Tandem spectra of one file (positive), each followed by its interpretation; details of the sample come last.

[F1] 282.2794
81.0701/358 <C6H9+>|83.0858/513 <C6H11+ (C12H25NO lost)>|93.0700/195 <C7H9+ (C11H27NO lost)>|95.0856/398 <C7H11+ (C11H25NO lost)>|97.1013/482 <C7H13+ (C11H23NO lost)>
109.1014/256 <C8H13+ (C10H23NO lost)>|111.1170/240 <C8H15+ (C10H21NO lost)>|114.0915/208 <C6H12NO+ (C12H24 lost)>|121.1013/287 <C9H13+ (C9H23NO lost)>|135.1169/349 <C10H15+ (C8H21NO lost)>
149.1328/254 <C11H17+ (C7H19NO lost)>|247.2424/467 <C18H31+ (H2O + NH3 lost)>|265.2528/389 <C18H33O+ (NH3 lost)>|282.2794/999 <precursor>
Assignment: Composition C18H36NO+; not identified further. Estimated probability 1.00. Retention 10.1 min.

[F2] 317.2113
81.0701/279 <C6H9+>|83.0493/246 <C5H7O+>|91.0543/216 <C7H7+>|93.0700/240 <C7H9+>|105.0700/229 <C8H9+>
109.0650/193 <C7H9O+>|119.0856/213 <C9H11+ (C11H18O3 lost)>|131.0857/237 <C10H11+ (C10H18O3 lost)>|133.1013/170|145.1013/186 <C11H13+ (C9H16O3 lost)>
149.0963/195 <C10H13O+ (C10H16O2 lost)>|157.1015/176 <C12H13+ (C8H16O3 lost)>|299.2008/212 <C20H27O2+ (H2O lost)>|317.2114/999 <precursor>
Assignment: Composition C20H29O3+; not identified further. Estimated probability 1.00. Retention 10.1 min.

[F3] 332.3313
81.0701/11|91.0543/383 <C7H7+>|93.0700/9|95.0856/14|101.0599/9
119.0857/26 <C9H11+>|240.2688/242 <C16H34N+ (C7H8 lost)>|251.1625/9|269.1742/11|332.3315/999 <precursor>
Assignment: Benzyl-dimethyl-tetradecylammonium, CCCCCCCCCCCCCC[N+](C)(C)Cc1ccccc1 or a close isomer (C23H42N, [M]+). Likely class: Benzene and substituted derivatives. Estimated probability 0.93. Retention 10.1 min.
Chance of each structure for C23H42N [M]+: Benzyl-dimethyl-tetradecylammonium, CCCCCCCCCCCCCC[N+](C)(C)Cc1ccccc1: 0.93; other: 0.07

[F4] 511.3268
81.0701/184 <C6H9+>|83.0495/127 <C5H7O+>|93.0701/140 <C7H9+>|95.0493/266 <C6H7O+>|107.0857/231 <C8H11+>
109.0650/185 <C7H9O+>|109.1014/999 <C8H13+>|119.0856/122 <C9H11+>|123.1170/120 <C9H15+>|135.0806/138 <C9H11O+>
137.0600/137 <C8H9O2+>|159.1170/142 <C12H15+>|169.0861/145 <C9H13O3+>|193.1590/152 <C13H21O+>
Assignment: C28H47O8+; most likely C28H46O8 as [M+H]+. No structure assigned. Estimated probability 0.93. Retention 10.1 min.

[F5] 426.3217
93.0700/537 <C7H9+>|95.0857/590 <C7H11+>|99.0442/999 <C5H7O2+>|105.0701/658 <C8H9+>|107.0857/786 <C8H11+>
117.0700/588 <C9H9+>|119.0858/552 <C9H11+>|131.0706/763 <C6H11O3+>|131.0856/744 <C10H11+>|133.1013/695
145.1015/598 <C11H13+>|173.1328/687 <C13H17+>|277.1805/517|363.2547/659
Assignment: Composition C24H44NO5+; not identified further. Estimated probability 0.99. Retention 10.2 min.

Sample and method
Source given for the study: Ocean Environmental Samples
Acquired on: Q Exactive
Method: Q Exactive
Dataset: 220420 CCEP2107Colimitation EnvMetabOrbi
Accession: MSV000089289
